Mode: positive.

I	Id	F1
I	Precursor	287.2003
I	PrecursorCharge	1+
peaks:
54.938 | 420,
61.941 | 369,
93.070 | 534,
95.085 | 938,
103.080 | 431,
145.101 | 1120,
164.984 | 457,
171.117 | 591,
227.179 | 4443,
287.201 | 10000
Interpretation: Ion formula C19H27O2+; adduct and structure open. (p = 0.98). It comes off at 2.6 min.
Possible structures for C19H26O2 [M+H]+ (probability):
methyl (4E)-5,9-dimethyl-2-phenyldeca-4,8-dienoate, COC(=O)C(CC=C(C)CCC=C(C)C)c1ccccc1, p=0.09
CC(=O)OC1CCC2C3CCC4=CCCCC4=C3CCC12, p=0.06
CC(=O)OC1CCC2C3CCC4CCCCC4=C3C=CC12, p=0.04
not listed, p=0.81
Peak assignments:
93.070 C7H9+
95.085 C7H11+
145.101 C11H13+
171.117 C13H15+
227.179 C17H23+ (C2H4O2 lost)
287.201 precursor

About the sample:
Organism or sample type: Rattus
Mass spectrometer: Q Exactive
Preparation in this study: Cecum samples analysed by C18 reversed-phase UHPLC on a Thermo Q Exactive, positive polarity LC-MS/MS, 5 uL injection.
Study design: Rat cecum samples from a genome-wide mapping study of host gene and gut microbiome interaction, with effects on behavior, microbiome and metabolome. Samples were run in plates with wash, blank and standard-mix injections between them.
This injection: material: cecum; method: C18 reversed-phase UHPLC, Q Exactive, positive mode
Dataset: SEED - Rat Cecum
